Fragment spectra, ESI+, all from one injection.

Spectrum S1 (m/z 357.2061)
159.1169:74[C12H15+] 173.1326:135[C13H17+] 203.1067:43[C13H15O2+] 209.1325:47[C16H17+] 211.1481:56[C16H19+] 237.1638:89[C18H21+] 239.1795:43[C18H23+] 249.1848:74[C16H25O2+] 277.1951:40[C21H25+ loss of CH4O4] 283.1692:52[C19H23O2+ loss of C3H6O2] 285.1849:104[C19H25O2+ loss of C3H4O2] 293.1900:98[C21H25O+ loss of CH2O2 + H2O] 295.2056:85[C21H27O+ loss of CH2O3] 297.1849:42[C20H25O2+ loss of C2H4O2] 311.2005:317[C21H27O2+ loss of CH2O2] 313.2160:999[C21H29O2+ loss of CO2] 314.2197:42 339.1954:89[C22H27O3+ loss of H2O] 357.2040:121[C22H29O4+ (precursor)]
Interpretation: Ion formula C22H29O4+; adduct and structure open. Confidence 1.00. Observed at 2010 s.

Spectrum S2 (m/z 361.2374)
85.0654:194[C5H9O+] 135.0805:439[C9H11O+] 135.1169:160[C10H15+] 147.1169:152[C11H15+] 161.0961:178[C11H13O+] 161.1325:124[C12H17+] 165.1274:122[C11H17O+] 175.1482:132[C13H19+] 179.1430:181[C12H19O+] 189.1274:150[C13H17O+] 223.1481:239 225.1637:152[C17H21+] 235.1480:123 241.1587:260[C17H21O+] 253.1587:199 259.1692:172[C17H23O2+] 265.1586:243[C19H21O+ loss of C3H12O3] 269.1535:196 269.1900:210[C19H25O+ loss of C3H8O3] 271.1692:274[C18H23O2+ loss of C4H10O2] 283.1693:522[C19H23O2+ loss of C3H10O2] 297.1850:128[C20H25O2+ loss of C2H8O2] 297.2213:194[C21H29O+ loss of CH2O2 + H2O] 301.1801:225[C19H25O3+ loss of C3H8O] 307.2055:316[C22H27O+ loss of 3 H2O] 315.0861:252 315.1956:176[C20H27O3+ loss of C2H6O] 325.0706:885 325.1799:256 325.2160:648[C22H29O2+ loss of 2 H2O] 329.0663:160 343.0818:426 343.1910:647 343.2263:999[C22H31O3+ loss of H2O] 344.1392:134 361.2368:348[C22H33O4+ (precursor)]
Interpretation: Ion formula C22H33O4+; adduct and structure open. Confidence 1.00. Observed at 2011 s.
Structure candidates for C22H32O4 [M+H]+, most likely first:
- 24% 11,17-dihydroxy-6-methylpregn-4-ene-3,20-dione, CC(=O)C1(O)CCC2C3CC(C)C4=CC(=O)CCC4(C)C3C(O)CC21C
- 76% something else

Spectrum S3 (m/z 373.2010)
60.0452:153 209.1324:165[C16H17+] 211.1481:196[C16H19+] 221.1324:191[C17H17+] 225.1272:255[C16H17O+] 235.1480:411[C18H19+] 239.1429:198[C17H19O+] 239.1792:264[C18H23+] 249.1637:371[C19H21+] 253.1585:530[C18H21O+] 263.1429:199[C19H19O+] 267.1742:939[C19H23O+] 268.1776:241 271.1692:262[C18H23O2+] 281.1534:554[C19H21O2+ loss of C3H8O3] 281.1897:160[C20H25O+ loss of C2H4O4] 284.2007:248 285.1847:406[C19H25O2+ loss of C3H4O3] 291.1740:228[C21H23O+ loss of CH6O4] 295.1691:999[C20H23O2+ loss of C2H6O3] 296.1731:192 299.1641:246[C19H23O3+ loss of C3H6O2] 305.1130:166 309.1848:553[C21H25O2+ loss of CH2O2 + H2O] 311.2006:189[C21H27O2+ loss of CH2O3] 313.1798:523[C20H25O3+ loss of C2H4O2] 313.2157:598 323.1638:141[C21H23O3+ loss of CH6O2] 326.2110:191 327.1954:851[C21H27O3+ loss of CH2O2] 329.2110:232[C21H29O3+ loss of CO2] 337.1796:370[C22H25O3+ loss of 2 H2O] 341.1745:175[C21H25O4+ loss of CH4O] 354.2060:370 355.1901:535[C22H27O4+ loss of H2O] 373.2003:537[C22H29O5+ (precursor)]
Interpretation: Ion formula C22H29O5+; adduct and structure open. Confidence 0.99. Observed at 2016 s.

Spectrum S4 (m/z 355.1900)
59.0499:301[C3H7O+] 87.0446:619[C4H7O2+] 117.0913:235[C6H13O2+] 157.1012:121[C12H13+] 179.0340:128[C9H7O4+] 189.1274:159[C13H17O+] 191.0339:210[C10H7O4+] 209.1324:233[C16H17+] 211.1481:119[C16H19+] 223.1481:222[C17H19+] 225.1272:117[C16H17O+] 233.1324:184[C18H17+] 235.1480:256[C18H19+] 241.1586:477[C17H21O+] 249.1638:117[C19H21+] 249.1847:165 251.0549:225 253.1587:163[C18H21O+] 263.1793:139[C20H23+ loss of C2H4O4] 267.1743:129[C19H23O+ loss of C3H4O3] 277.1584:162[C20H21O+ loss of C2H6O3] 281.1535:324[C19H21O2+ loss of C3H6O2] 283.0599:169 291.1742:312[C21H23O+ loss of CH2O2 + H2O] 295.1692:474[C20H23O2+ loss of C2H4O2] 295.2053:175 309.1848:619[C21H25O2+ loss of CH2O2] 311.2004:377[C21H27O2+ loss of CO2] 313.1796:189[C20H25O3+ loss of C2H2O] 313.2160:245 319.1694:204[C22H23O2+ loss of 2 H2O] 323.1642:155[C21H23O3+ loss of CH4O] 327.1955:169[C21H27O3+ loss of CO] 337.0707:157 337.1797:365[C22H25O3+ loss of H2O] 355.1901:999[C22H27O4+ (precursor)]
Interpretation: Ion formula C22H27O4+; adduct and structure open. Confidence 0.99. Observed at 2018 s.

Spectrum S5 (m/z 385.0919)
211.1481:48 297.1847:62 299.0548:340[C16H11O6+ loss of C4H6O2] 312.0864:45 323.0547:999[C18H11O6+ loss of C2H6O2] 324.0583:42 325.0341:59[C17H9O7+ loss of C3H8O] 325.0704:64[C18H13O6+ loss of C2H4O2] 367.0810:115[C20H15O7+ loss of H2O]
Interpretation: Ion C20H17O8+, likely [M+H]+ of C20H16O8; structure open. Confidence 0.83. Observed at 2022 s.

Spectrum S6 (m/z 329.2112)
95.0860:130[C7H11+] 98.9846:176 119.0858:84[C9H11+] 121.0650:63[C8H9O+] 135.0805:69[C9H11O+] 137.0598:84[C8H9O2+] 144.0445:154 157.1013:74[C12H13+] 187.1118:80[C13H15O+] 189.1274:81[C13H17O+] 195.0289:104 209.1326:114[C16H17+] 211.1481:62[C16H19+] 223.1482:96[C17H19+] 226.0499:175 237.1638:84[C18H21+ loss of C3H8O3] 238.0499:79 239.1431:97[C17H19O+ loss of C4H10O2] 241.1586:76[C17H21O+ loss of C4H8O2] 251.1795:76[C19H23+ loss of C2H6O3] 252.1019:204 253.1585:78[C18H21O+ loss of C3H8O2] 255.1745:137[C18H23O+ loss of C3H6O2] 257.1535:64[C17H21O2+ loss of C4H8O] 265.1951:99[C20H25+ loss of CH2O2 + H2O] 269.1536:234[C18H21O2+ loss of C3H8O] 269.1898:68[C19H25O+ loss of C2H4O2] 275.1794:82[C21H23+ loss of 3 H2O] 280.0968:192 283.1696:63[C19H23O2+ loss of C2H6O] 283.2057:99[C20H27O+ loss of CH2O2] 293.1900:284[C21H25O+ loss of 2 H2O] 298.1073:132 311.2006:779[C21H27O2+ loss of H2O] 312.2039:70 329.2110:999[C21H29O3+ (precursor)]
Interpretation: Ion formula C21H29O3+; adduct and structure open. Confidence 1.00. Observed at 2022 s.

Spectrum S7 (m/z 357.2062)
157.1013:40[C12H13+] 159.1169:83[C12H15+] 171.1169:45[C13H15+] 173.1326:150[C13H17+] 203.1067:45[C13H15O2+] 211.1481:67[C16H19+] 237.1638:96[C18H21+] 239.1794:46[C18H23+] 249.1849:68[C16H25O2+] 265.1950:44[C20H25+ loss of C2H4O4] 275.1795:46[C21H23+ loss of CH6O4] 277.1951:40[C21H25+ loss of CH4O4] 283.1693:45[C19H23O2+ loss of C3H6O2] 285.1849:98[C19H25O2+ loss of C3H4O2] 293.1899:120[C21H25O+ loss of CH2O2 + H2O] 295.2057:95[C21H27O+ loss of CH2O3] 297.1849:77[C20H25O2+ loss of C2H4O2] 311.2005:345[C21H27O2+ loss of CH2O2] 313.2161:999[C21H29O2+ loss of CO2] 314.2198:40 321.1849:40[C22H25O2+ loss of 2 H2O] 329.2110:42[C21H29O3+ loss of CO] 339.1953:117[C22H27O3+ loss of H2O] 357.2039:127[C22H29O4+ (precursor)]
Interpretation: Ion formula C22H29O4+; adduct and structure open. Confidence 1.00. Observed at 2026 s.

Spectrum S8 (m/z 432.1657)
220.0605:232[C11H10NO4+] 222.0761:362[C11H12NO4+] 371.1128:62[C20H19O7+ loss of C2H7NO] 396.1442:999[C22H22NO6+ loss of 2 H2O] 397.1477:69 414.1547:724[C22H24NO7+ loss of H2O] 415.1584:50
Interpretation: Ion C22H26NO8+, likely [M+H]+ of C22H25NO8; structure open. Confidence 0.86. Observed at 2028 s.

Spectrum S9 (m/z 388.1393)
100.0761:84[C5H10NO+] 223.1481:45[C17H19+] 271.0600:999[C15H11O5+] 272.0635:41 283.1693:92 285.0393:131[C15H9O6+] 285.1849:47 298.0710:49[C16H12NO5+ loss of C4H10O2] 299.0551:50[C16H11O6+ loss of C4H11NO] 309.0391:41 325.1069:59[C19H17O5+ loss of CH5NO2] 327.1958:43 352.1178:526[C20H18NO5+ loss of 2 H2O] 353.1019:151[C20H17O6+ loss of H2O + NH3] 370.1285:223[C20H20NO6+ loss of H2O] 371.1125:112[C20H19O7+ loss of NH3] 388.1391:158[C20H22NO7+ (precursor)]
Interpretation: Ion formula C20H22NO7+; adduct and structure open. Confidence 0.96. Observed at 2028 s.

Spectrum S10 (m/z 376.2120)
195.1169:69[C15H15+] 223.1481:123[C17H19+] 235.1481:145[C18H19+] 237.1638:62[C18H21+] 239.1067:75 239.1430:153[C17H19O+] 241.1224:60[C16H17O2+] 251.1430:70[C18H19O+] 253.1586:374[C18H21O+] 269.1537:73[C18H21O2+] 271.1692:187[C18H23O2+] 281.1535:999[C19H21O2+ loss of C2H9NO3] 282.1569:66 283.1330:43[C18H19O3+ loss of C3H11NO2] 285.1849:51[C19H25O2+ loss of C2H5NO3] 295.1692:142[C20H23O2+ loss of CH7NO3] 297.1487:40[C19H21O3+ loss of C2H9NO2] 299.1641:293[C19H23O3+ loss of C2H7NO2] 313.1797:192[C20H25O3+ loss of CH5NO2] 314.2198:76 323.1641:166[C21H23O3+ loss of 2 H2O + NH3] 325.0343:103 326.0375:46 331.1903:240[C20H27O4+ loss of CH3NO] 341.1747:221[C21H25O4+ loss of H2O + NH3] 344.1126:45 357.0605:54 359.1853:60[C21H27O5+ loss of NH3]
Interpretation: Ion C21H30NO5+, likely [M+NH4]+ of C21H26O5; structure open. Confidence 0.87. Observed at 2030 s.

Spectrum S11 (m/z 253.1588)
59.0500:20[C3H7O+] 81.0705:21[C6H9+] 95.0860:22[C7H11+] 98.9847:28 101.0601:17 109.1015:22[C8H13+] 120.0572:27 121.0607:30 123.1171:17[C9H15+] 149.0234:33 150.0268:48 152.0468:17 153.0499:19 155.0857:23[C12H11+ loss of C6H10O] 167.0859:22[C13H11+ loss of C5H10O] 169.1012:200[C13H13+ loss of C5H8O] 171.1169:40[C13H15+ loss of C5H6O] 181.1012:47[C14H13+ loss of C4H8O] 183.1169:23[C14H15+ loss of C4H6O] 193.1013:36[C15H13+ loss of C3H8O] 195.1168:44[C15H15+ loss of C3H6O] 197.0961:17[C14H13O+ loss of C4H8] 197.1174:107 197.1321:25[C15H17+ loss of C3H4O] 207.1166:22[C16H15+ loss of C2H6O] 209.1325:310[C16H17+ loss of C2H4O] 210.1354:22 211.1123:22[C15H15O+ loss of C3H6] 211.1481:88[C16H19+ loss of C2H2O] 221.0808:24 222.0761:86 225.1276:68[C16H17O+ loss of C2H4] 225.1637:168[C17H21+ loss of CO] 235.1481:238[C18H19+ loss of H2O] 235.1692:27 253.1586:999[C18H21O+ (precursor)]
Interpretation: Ion formula C18H21O+; adduct and structure open. Confidence 1.00. Observed at 2031 s.

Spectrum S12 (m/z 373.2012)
207.1169:134[C16H15+] 209.1325:185[C16H17+] 211.1481:184[C16H19+] 221.1325:226[C17H17+] 223.1482:140[C17H19+] 225.1275:221[C16H17O+] 225.1638:182[C17H21+] 235.1481:672[C18H19+] 237.1274:218[C17H17O+] 239.1430:208[C17H19O+] 249.1638:173[C19H21+] 251.1430:117[C18H19O+] 253.1224:180[C17H17O2+] 253.1586:725[C18H21O+] 263.1430:274[C19H19O+] 267.1743:400[C19H23O+] 277.1586:180[C20H21O+ loss of C2H8O4] 281.1535:676[C19H21O2+ loss of C3H8O3] 285.1849:535[C19H25O2+ loss of C3H4O3] 291.1745:132[C21H23O+ loss of CH6O4] 295.1692:999[C20H23O2+ loss of C2H6O3] 299.1642:266[C19H23O3+ loss of C3H6O2] 309.1849:381[C21H25O2+ loss of CH2O2 + H2O] 311.2002:143[C21H27O2+ loss of CH2O3] 312.2032:117 313.0705:173 313.1797:826[C20H25O3+ loss of C2H4O2] 313.2159:239 323.1641:224[C21H23O3+ loss of CH6O2] 327.1955:851[C21H27O3+ loss of CH2O2] 337.1796:300[C22H25O3+ loss of 2 H2O] 341.0653:158 341.1746:142[C21H25O4+ loss of CH4O] 355.0817:485 355.1904:568[C22H27O4+ loss of H2O] 373.2003:429[C22H29O5+ (precursor)]
Interpretation: Ion formula C22H29O5+; adduct and structure open. Confidence 1.00. Observed at 2032 s.

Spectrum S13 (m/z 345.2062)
131.0856:55[C10H11+] 157.1013:59[C12H13+] 159.1170:48[C12H15+] 171.1169:89[C13H15+] 173.1325:43[C13H17+] 203.1066:55[C13H15O2+] 209.1325:154[C16H17+] 211.1482:61[C16H19+] 217.1224:74[C14H17O2+] 223.1482:62[C17H19+] 225.1274:52[C16H17O+] 225.1638:75[C17H21+] 235.1482:70[C18H19+] 249.1637:65[C19H21+ loss of C2H8O4] 253.1587:171[C18H21O+ loss of C3H8O3] 263.1794:77[C20H23+ loss of CH6O4] 267.1743:82[C19H23O+ loss of C2H6O3] 271.1695:57[C18H23O2+ loss of C3H6O2] 281.1900:196[C20H25O+ loss of CH2O2 + H2O] 283.1695:76[C19H23O2+ loss of C2H6O2] 284.1729:65 285.0393:46 285.1497:53[C18H21O3+ loss of C3H8O] 285.1849:468[C19H25O2+ loss of C2H4O2] 291.1742:100[C21H23O+ loss of 3 H2O] 295.1693:71[C20H23O2+ loss of CH6O2] 299.2008:85[C20H27O2+ loss of CH2O2] 309.1848:999[C21H25O2+ loss of 2 H2O] 310.1883:74 313.1797:107[C20H25O3+ loss of CH4O] 326.0741:133 327.0879:120 327.1953:967[C21H27O3+ loss of H2O] 327.2318:75 328.1988:59 345.2061:329[C21H29O4+ (precursor)]
Interpretation: Ion C21H29O4+, likely [M+H]+ of C21H28O4; structure open. Confidence 0.73. Observed at 2033 s.

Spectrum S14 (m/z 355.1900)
59.0500:157[C3H7O+] 87.0447:275[C4H7O2+] 157.1013:109[C12H13+] 179.0340:146[C9H7O4+] 189.1275:113[C13H17O+] 191.0340:138[C10H7O4+] 209.1325:172[C16H17+] 221.1326:119[C17H17+] 223.1482:201[C17H19+] 225.1275:243[C16H17O+] 235.1483:240[C18H19+] 237.1274:156[C17H17O+] 241.1587:336[C17H21O+] 249.1849:197 251.0551:120 253.1588:284[C18H21O+] 263.1431:211[C19H19O+ loss of C3H8O3] 277.1588:259[C20H21O+ loss of C2H6O3] 281.1537:523[C19H21O2+ loss of C3H6O2] 283.0603:208 285.1850:170[C19H25O2+ loss of C3H2O2] 291.1745:237[C21H23O+ loss of CH2O2 + H2O] 295.1694:462[C20H23O2+ loss of C2H4O2] 295.2054:112 309.1851:412[C21H25O2+ loss of CH2O2] 311.2006:220[C21H27O2+ loss of CO2] 313.1799:571[C20H25O3+ loss of C2H2O] 313.2162:157 319.1696:241[C22H23O2+ loss of 2 H2O] 323.1643:330[C21H23O3+ loss of CH4O] 324.1234:136 327.1953:170[C21H27O3+ loss of CO] 337.0712:139 337.1078:116 337.1798:490[C22H25O3+ loss of H2O] 355.1904:999[C22H27O4+ (precursor)]
Interpretation: Ion formula C22H27O4+; adduct and structure open. Confidence 0.99. Observed at 2034 s.

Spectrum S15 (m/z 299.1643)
155.0855:83[C12H11+] 169.1012:55[C13H13+] 183.1169:74[C14H15+] 211.1481:107[C16H19+ loss of C3H4O3] 221.1324:54[C17H17+ loss of C2H6O3] 225.1274:57[C16H17O+ loss of C3H6O2] 225.1638:64[C17H21+ loss of C2H2O3] 235.1481:213[C18H19+ loss of CH2O2 + H2O] 239.1068:180[C16H15O2+ loss of C3H8O] 239.1429:999[C17H19O+ loss of C2H4O2] 240.1463:62 253.1586:500[C18H21O+ loss of CH2O2] 281.1535:634[C19H21O2+ loss of H2O] 281.1892:89 282.1569:46 299.1642:378[C19H23O3+ (precursor)]
Interpretation: Ion formula C19H23O3+; adduct and structure open. Confidence 1.00. Observed at 2035 s.

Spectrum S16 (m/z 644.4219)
89.0603:142[C4H9O2+] 133.0861:139[C6H13O3+] 213.1485:999[C12H21O3+] 257.1747:123[C14H25O4+]
Interpretation: Ion C30H62NO13+, likely [M+NH4]+ of C30H58O13; structure open. Confidence 0.96. Observed at 2036 s.

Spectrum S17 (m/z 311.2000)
120.0447:125 121.0650:66[C8H9O+] 143.1067:77[C8H15O2+] 155.0855:110[C12H11+] 157.1013:40[C12H13+] 164.1070:46 169.1012:20[C13H13+] 171.1168:51[C13H15+] 173.1326:19[C13H17+] 181.1011:23[C14H13+] 183.1169:26[C14H15+] 195.1165:18[C15H15+] 207.0289:21 209.1326:50[C16H17+] 211.1116:22[C15H15O+] 211.1481:34[C16H19+] 221.1323:22[C17H17+ loss of C4H10O2] 223.1481:185[C17H19+ loss of C4H8O2] 225.0393:39 225.1637:22[C17H21+ loss of C4H6O2] 237.1637:63[C18H21+ loss of C3H6O2] 239.1430:29[C17H19O+ loss of C4H8O] 251.1430:47[C18H19O+ loss of C3H8O] 251.1793:197[C19H23+ loss of C2H4O2] 253.1588:19[C18H21O+ loss of C3H6O] 265.1951:50[C20H25+ loss of CH2O2] 269.1535:35[C18H21O2+ loss of C3H6] 275.1792:41[C21H23+ loss of 2 H2O] 279.1743:67[C20H23O+ loss of CH4O] 283.0602:22 283.1445:22 283.1692:22[C19H23O2+ loss of C2H4] 283.2057:19[C20H27O+ loss of CO] 293.1541:32 293.1898:141[C21H25O+ loss of H2O] 311.2003:999[C21H27O2+ (precursor)]
Interpretation: The ion is best explained as C21H27O2+. May be an in-source fragment of S14. Observed at 2038 s.

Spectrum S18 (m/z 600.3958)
89.0603:103[C4H9O2+] 133.0861:106[C6H13O3+] 213.1485:999[C12H21O3+] 257.1747:74[C14H25O4+]
Interpretation: Ion C28H58NO12+, likely [M+NH4]+ of C28H54O12; structure open. Confidence 0.99. Observed at 2040 s.

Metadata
Organism or sample type: Aspergillus nidulans
MS platform: Q Exactive
Preparation in this study: Organic solvent extracts of fungal cultures analysed by LC-MS/MS on a Q Exactive.
Sample metadata: extract: organic solvent extract; genotype: wild type; strain: FGSC A4
Dataset: Effect of HDAC inhibition on metabolome of Aspergillus nidulans and discovery of many aspercryptins
